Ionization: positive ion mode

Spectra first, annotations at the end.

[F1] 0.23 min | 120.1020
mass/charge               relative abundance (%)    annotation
120.102                   100                       precursor
102.091                   64                        C5H12NO+ (loss of H2O)
74.060                    35                        C3H8NO+ (loss of C2H6O)
56.050                    18                        C3H6N+ (loss of C2H8O2)
102.055                   9
[F2] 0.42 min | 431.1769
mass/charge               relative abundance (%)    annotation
70.065                    100                       C4H8N+
215.139                   59                        C10H19N2O3+
185.092                   56                        C8H13N2O3+
133.061                   51                        C4H9N2O3+
102.055                   44                        C4H8NO2+
244.093                   41                        C9H14N3O5+
213.087                   36                        C9H13N2O4+
201.087                   32                        C8H13N2O4+
84.045                    27                        C4H6NO+
72.081                    24                        C4H10N+
88.039                    20                        C3H6NO2+
342.130                   19                        C14H20N3O7+ (loss of C3H7NO2)
84.081                    18                        C5H10N+
110.096                   17                        C7H12N+
227.067                   16                        C9H11N2O5+
86.097                    13                        C5H12N+
195.077                   13                        C9H11N2O3+
90.055                    13                        C3H8NO2+
315.130                   11                        C12H19N4O6+
129.102                   11                        C6H13N2O+
316.150                   10                        C13H22N3O6+
196.061                   10                        C9H10NO4+
199.107                   9                         C9H15N2O3+
226.082                   9                         C9H12N3O4+
227.102                   9                         C10H15N2O4+
197.129                   9                         C10H17N2O2+
167.082                   8                         C8H11N2O2+
125.071                   8                         C6H9N2O+
[F3] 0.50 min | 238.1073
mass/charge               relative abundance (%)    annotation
192.102                   100                       C11H14NO2+ (loss of CH2O2)
144.081                   14                        C10H10N+ (loss of C2H6O4)
120.081                   14                        C8H10N+
174.092                   13                        C11H12NO+ (loss of CH2O2 + H2O)
238.108                   12                        precursor
156.081                   10                        C11H10N+ (loss of CH6O4)
86.097                    7
162.091                   7
193.106                   5
91.054                    5                         C7H7+
132.081                   5                         C9H10N+
220.097                   5                         C12H14NO3+ (loss of H2O)
129.102                   4
84.081                    4
[F4] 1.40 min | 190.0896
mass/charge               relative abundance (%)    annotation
101.042                   100                       C5H9S+ (loss of C3H7NO2)
173.063                   38                        C8H13O2S+ (loss of NH3)
86.097                    34
69.070                    29                        C5H9+
190.090                   22                        precursor
58.995                    21                        C2H3S+
144.084                   9                         C7H14NS+ (loss of CH2O2)
86.990                    8                         C3H3OS+
167.977                   7
67.055                    7
76.022                    6                         C2H6NS+
139.982                   6
105.001                   6
[F5] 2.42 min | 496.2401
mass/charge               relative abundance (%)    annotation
207.113                   100                       C11H15N2O2+
159.113                   87                        C7H15N2O2+
120.081                   48                        C8H10N+
235.108                   44                        C12H15N2O3+
187.108                   39                        C8H15N2O3+
70.065                    37                        C4H8N+
72.081                    25                        C4H10N+
223.108                   18                        C11H15N2O3+
310.139                   18                        C14H20N3O5+
256.129                   15                        C11H18N3O4+
84.081                    15                        C5H10N+
274.139                   15                        C11H20N3O5+
86.097                    13                        C5H12N+
87.055                    12                        C3H7N2O+
60.045                    12                        C2H6NO+
129.102                   11                        C6H13N2O+
100.076                   8                         C5H10NO+
112.112                   7                         C7H14N+
466.270                   7
114.091                   6                         C6H12NO+
155.118                   6                         C8H15N2O+
84.045                    6                         C4H6NO+
162.092                   5                         C10H12NO+
189.102                   5                         C11H13N2O+
208.116                   5
467.273                   4
136.076                   4                         C8H10NO+
[F6] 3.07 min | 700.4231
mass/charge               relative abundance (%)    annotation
86.097                    100                       C5H12N+
256.165                   81                        C12H22N3O3+
185.128                   81                        C9H17N2O2+
70.065                    75                        C4H8N+
72.081                    46                        C4H10N+
355.235                   44                        C17H31N4O4+
369.250                   22
129.102                   19                        C6H13N2O+
84.045                    18                        C4H6NO+
84.081                    18                        C5H10N+
157.134                   16                        C8H17N2O+
110.072                   15                        C5H8N3+
284.198                   14                        C14H26N3O3+
185.165                   13                        C10H21N2O+
211.145                   13                        C11H19N2O2+
468.321                   12                        C25H44N2O6+•
341.256                   12                        C17H33N4O3+
257.169                   7
213.160                   6                         C11H21N2O2+
454.299                   6                         C17H40N7O7+
440.321                   6
327.240                   5
199.144                   5                         C10H19N2O2+
120.081                   5                         C8H10N+
143.081                   5                         C6H11N2O2+
101.071                   5                         C4H9N2O+
74.061                    5                         C3H8NO+
239.176                   4                         C13H23N2O2+
[F7] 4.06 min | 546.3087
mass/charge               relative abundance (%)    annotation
156.033                   100                       C3H10NO4S+
492.278                   62                        C27H42NO5S+ (loss of 3 H2O)
337.253                   48                        C24H33O+
319.242                   33                        C24H31+
138.022                   26
209.133                   15                        C16H17+
227.143                   11                        C16H19O+
493.282                   7
213.164                   7                         C16H21+
197.082                   7
199.148                   6                         C15H19+
338.257                   5
238.075                   5                         C8H16NO5S+
86.097                    5
295.242                   5                         C22H31+
[F8] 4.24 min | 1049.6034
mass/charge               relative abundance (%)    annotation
462.267                   100                       C26H40NO4S+
337.253                   51
463.270                   43
480.279                   35
126.022                   30                        C2H8NO3S+
498.288                   22
86.097                    22                        C5H12N+
319.242                   19
70.065                    17                        C4H8N+
227.144                   14                        C16H19O+
129.102                   14                        C6H13N2O+
338.256                   13
481.281                   13
209.133                   12
72.081                    11                        C4H10N+
120.081                   11                        C8H10N+
208.064                   10                        C7H14NO4S+
213.164                   10                        C16H21+
110.071                   9
84.081                    9                         C5H10N+
136.076                   8                         C8H10NO+
199.148                   8                         C15H19+
499.292                   7
159.117                   7                         C12H15+
84.045                    7                         C4H6NO+
516.299                   6                         C26H46NO7S+

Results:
F1 (120.1020): Ion formula C5H14NO2+; adduct and structure open.
F2 (431.1769): Likely formula C17H26N4O9 ([M+H]+, ion C17H27N4O9+). Class: Polypeptides.
Candidates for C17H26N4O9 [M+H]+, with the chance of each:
CC(NC(=O)C(CCC(=O)O)NC(=O)C1CCCN1C(=O)C(N)CC(=O)O)C(=O)O (in silico) (15%)
CC(NC(=O)C(CCC(=O)O)NC(=O)C(CC(=O)O)NC(=O)C1CCCN1)C(=O)O (in silico) (4%)
Cortagen, CC(N)C(=O)NC(CCC(=O)O)C(=O)NC(CC(=O)O)C(=O)N1CCCC1C(=O)O (4%)
none of these (77%)
F3 (238.1073): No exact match. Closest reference: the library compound, O=C(O)C(Cc1ccccc1)NCC(O)CO ([M+H]+ 240.1230), shifted by -2.0157 (-H2). 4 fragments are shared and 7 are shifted. Formula C12H15NO4, [M+H]+. The link is tentative.
F4 (190.0896): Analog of S-allyl-L-cysteine (C=CCSCC(N)C(=O)O); mass difference +28.0313, +C2H4. (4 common, 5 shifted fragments) That gives C8H15NO2S ([M+H]+). Treat the relationship as a lead only.
F5 (496.2401): Likely formula C22H33N5O8 ([M+H]+, ion C22H34N5O8+). Class: Polypeptides.
Candidates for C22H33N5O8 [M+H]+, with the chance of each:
CC(C)C(NC(=O)C(N)CO)C(=O)NC(CO)C(=O)NC(Cc1ccccc1)C(=O)NCC(=O)O (in silico) (22%)
none of these (78%)
F6 (700.4231): Likely formula C32H57N7O10 ([M+H]+, ion C32H58N7O10+).
F7 (546.3087): Level 3: related to the [M+H]+ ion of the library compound, CC(CCC(=O)NC(CS(=O)(=O)O)C(=O)O)C1CCC2C3C(O)CC4CC(O)CCC4(C)C3CC(O)C12C, with +H2 -O (-13.9793 Da). (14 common, 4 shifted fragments) Likely C27H47NO8S, observed as [M+H]+. Treat the relationship as a lead only.
F8 (1049.6034): Ion formula C52H93N2O15S2+; adduct and structure open. Another ion of the same compound would help confirm this.
